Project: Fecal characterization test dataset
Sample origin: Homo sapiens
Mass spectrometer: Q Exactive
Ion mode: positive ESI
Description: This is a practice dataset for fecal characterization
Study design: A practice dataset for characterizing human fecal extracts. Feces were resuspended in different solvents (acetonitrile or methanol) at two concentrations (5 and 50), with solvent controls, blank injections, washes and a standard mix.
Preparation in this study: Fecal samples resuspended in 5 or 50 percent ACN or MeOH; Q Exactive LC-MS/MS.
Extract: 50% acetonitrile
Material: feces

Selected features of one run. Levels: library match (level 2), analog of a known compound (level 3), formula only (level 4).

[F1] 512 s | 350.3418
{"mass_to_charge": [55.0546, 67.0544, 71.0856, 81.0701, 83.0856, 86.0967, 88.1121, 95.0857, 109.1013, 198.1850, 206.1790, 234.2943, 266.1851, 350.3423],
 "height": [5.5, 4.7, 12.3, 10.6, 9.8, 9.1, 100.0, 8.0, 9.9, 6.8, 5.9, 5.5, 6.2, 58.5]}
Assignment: C23H43NO, [M+H]+: *NCCCCC with * = one 18:2 acyl chain or an isomer (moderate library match).
Peak formulas, by exact mass: 350.3423 = C23H44NO+ precursor; 198.1850 = C12H24NO+ (loss of C11H20); 109.1013 = C8H13+; 95.0857 = C7H11+; 88.1121 = C5H14N+; 86.0967 = C5H12N+; 83.0856 = C6H11+; 81.0701 = C6H9+; 71.0856 = C5H11+; 67.0544 = C5H7+; 55.0546 = C4H7+

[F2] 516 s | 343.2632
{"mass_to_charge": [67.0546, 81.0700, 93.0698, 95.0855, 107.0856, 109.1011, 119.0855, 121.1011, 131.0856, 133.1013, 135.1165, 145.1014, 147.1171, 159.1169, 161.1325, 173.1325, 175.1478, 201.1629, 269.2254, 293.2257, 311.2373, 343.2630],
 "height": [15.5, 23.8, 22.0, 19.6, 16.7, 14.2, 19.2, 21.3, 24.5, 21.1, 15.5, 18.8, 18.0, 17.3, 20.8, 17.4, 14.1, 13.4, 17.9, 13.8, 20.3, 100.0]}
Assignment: Ion formula C23H35O2+; adduct and structure open. Class: Fatty Acyls. Confidence 1.00.
Peak formulas, by exact mass: 343.2630 = C23H35O2+ precursor; 311.2373 = C22H31O+ (loss of CH4O); 293.2257 = C22H29+ (loss of CH6O2); 269.2254 = C20H29+ (loss of C3H6O2); 201.1629 = C15H21+ (loss of C8H14O2); 175.1478 = C13H19+ (loss of C10H16O2); 173.1325 = C13H17+ (loss of C10H18O2); 161.1325 = C12H17+ (loss of C11H18O2); 159.1169 = C12H15+ (loss of C11H20O2); 147.1171 = C11H15+ (loss of C12H20O2); 145.1014 = C11H13+ (loss of C12H22O2); 135.1165 = C10H15+; 133.1013 = C10H13+; 131.0856 = C10H11+; 121.1011 = C9H13+; 119.0855 = C9H11+; 109.1011 = C8H13+; 107.0856 = C8H11+; 95.0855 = C7H11+; 93.0698 = C7H9+; 81.0700 = C6H9+; 67.0546 = C5H7+

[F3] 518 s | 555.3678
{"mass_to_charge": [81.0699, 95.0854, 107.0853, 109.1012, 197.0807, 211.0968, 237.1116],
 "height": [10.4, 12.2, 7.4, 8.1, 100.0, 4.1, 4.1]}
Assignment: Ion formula C34H51O6+; adduct and structure open. Confidence 0.94.
Peak formulas, by exact mass: 237.1116 = C13H17O4+; 211.0968 = C11H15O4+; 197.0807 = C10H13O4+; 109.1012 = C8H13+; 107.0853 = C8H11+; 95.0854 = C7H11+; 81.0699 = C6H9+

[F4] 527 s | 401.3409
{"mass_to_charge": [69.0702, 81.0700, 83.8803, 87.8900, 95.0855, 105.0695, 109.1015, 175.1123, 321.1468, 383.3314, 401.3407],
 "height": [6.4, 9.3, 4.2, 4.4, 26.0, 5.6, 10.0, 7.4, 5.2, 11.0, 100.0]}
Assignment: Ion formula C27H45O2+; adduct and structure open. Class: Steroids and steroid derivatives. Confidence 1.00.
Peak formulas, by exact mass: 401.3407 = C27H45O2+ precursor; 383.3314 = C27H43O+ (loss of H2O); 175.1123 = C12H15O+; 109.1015 = C8H13+; 105.0695 = C8H9+; 95.0855 = C7H11+; 81.0700 = C6H9+; 69.0702 = C5H9+

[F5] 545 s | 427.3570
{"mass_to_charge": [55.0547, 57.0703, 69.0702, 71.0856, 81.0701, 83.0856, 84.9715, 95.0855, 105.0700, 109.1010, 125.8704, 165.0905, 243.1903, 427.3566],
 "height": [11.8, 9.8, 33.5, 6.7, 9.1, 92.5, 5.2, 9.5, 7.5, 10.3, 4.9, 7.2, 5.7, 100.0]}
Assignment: Ion formula C29H47O2+; adduct and structure open. Class: Steroids and steroid derivatives. Confidence 1.00.
Peak formulas, by exact mass: 427.3566 = C29H47O2+ precursor; 165.0905 = C10H13O2+; 109.1010 = C8H13+; 105.0700 = C8H9+; 95.0855 = C7H11+; 83.0856 = C6H11+; 81.0701 = C6H9+; 71.0856 = C5H11+; 69.0702 = C5H9+; 57.0703 = C4H9+; 55.0547 = C4H7+

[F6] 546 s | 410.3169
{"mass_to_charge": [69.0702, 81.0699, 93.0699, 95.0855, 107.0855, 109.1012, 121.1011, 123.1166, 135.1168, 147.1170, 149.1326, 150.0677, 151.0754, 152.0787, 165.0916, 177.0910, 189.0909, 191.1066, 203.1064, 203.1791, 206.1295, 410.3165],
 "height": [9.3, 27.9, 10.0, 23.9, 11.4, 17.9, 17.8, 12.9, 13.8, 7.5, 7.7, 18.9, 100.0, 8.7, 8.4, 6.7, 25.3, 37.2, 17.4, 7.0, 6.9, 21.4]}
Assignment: Formula only (level 4): ion C28H42O2+; adduct uncertain.
Peak formulas, by exact mass: 410.3165 = C28H42O2+ precursor; 203.1791 = C15H23+; 203.1064 = C13H15O2+; 191.1066 = C12H15O2+; 189.0909 = C12H13O2+; 177.0910 = C11H13O2+; 165.0916 = C10H13O2+; 151.0754 = C9H11O2+; 150.0677 = C9H10O2+•; 149.1326 = C11H17+; 147.1170 = C11H15+; 135.1168 = C10H15+; 123.1166 = C9H15+; 121.1011 = C9H13+; 109.1012 = C8H13+; 107.0855 = C8H11+; 95.0855 = C7H11+; 93.0699 = C7H9+; 81.0699 = C6H9+; 69.0702 = C5H9+

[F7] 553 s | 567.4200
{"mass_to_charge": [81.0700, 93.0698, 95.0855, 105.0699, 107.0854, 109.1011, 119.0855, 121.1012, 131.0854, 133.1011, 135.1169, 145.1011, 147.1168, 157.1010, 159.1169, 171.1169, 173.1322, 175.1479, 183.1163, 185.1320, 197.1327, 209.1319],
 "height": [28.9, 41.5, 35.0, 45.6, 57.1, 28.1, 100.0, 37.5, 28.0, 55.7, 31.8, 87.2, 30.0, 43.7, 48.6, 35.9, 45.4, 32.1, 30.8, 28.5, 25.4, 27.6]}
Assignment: Likely formula C40H54O2 ([M+H]+, ion C40H55O2+). Class: Prenol lipids. Confidence 0.85.
Chance of each structure for C40H54O2 [M+H]+: 0.11 Diatoxanthin, CC(C#CC1=C(C)CC(O)CC1(C)C)=CC=CC(C)=CC=CC=C(C)C=CC=C(C)C=CC1=C(C)CC(O)CC1(C)C; 0.89 other
Peak formulas, by exact mass: 209.1319 = C16H17+; 197.1327 = C15H17+; 185.1320 = C14H17+; 183.1163 = C14H15+; 175.1479 = C13H19+; 173.1322 = C13H17+; 171.1169 = C13H15+; 159.1169 = C12H15+; 157.1010 = C12H13+; 147.1168 = C11H15+; 145.1011 = C11H13+; 135.1169 = C10H15+; 133.1011 = C10H13+; 131.0854 = C10H11+; 121.1012 = C9H13+; 119.0855 = C9H11+; 109.1011 = C8H13+; 107.0854 = C8H11+; 105.0699 = C8H9+; 95.0855 = C7H11+; 93.0698 = C7H9+; 81.0700 = C6H9+

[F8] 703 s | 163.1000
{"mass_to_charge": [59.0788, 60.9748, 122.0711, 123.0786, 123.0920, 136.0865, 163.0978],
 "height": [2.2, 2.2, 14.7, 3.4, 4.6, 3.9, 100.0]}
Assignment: Ion formula C8H11N4+; adduct and structure open. Confidence 0.92.
Peak formulas, by exact mass: 163.0978 = C8H11N4+ precursor; 136.0865 = C7H10N3+ (loss of HCN); 123.0920 = C7H11N2+ (loss of CN2); 123.0786 = C6H9N3+•; 122.0711 = C6H8N3+ (loss of C2H3N)

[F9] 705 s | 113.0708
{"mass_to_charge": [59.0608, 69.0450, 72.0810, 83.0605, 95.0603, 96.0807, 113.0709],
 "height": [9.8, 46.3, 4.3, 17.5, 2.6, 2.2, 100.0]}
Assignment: Ion formula C5H9N2O+; adduct and structure open. Class: Azoles. Confidence 1.00.
Peak formulas, by exact mass: 113.0709 = C5H9N2O+ precursor; 95.0603 = C5H7N2+ (loss of H2O); 83.0605 = C4H7N2+ (loss of CH2O); 69.0450 = C3H5N2+ (loss of C2H4O); 59.0608 = C2H7N2+ (loss of C3H2O)
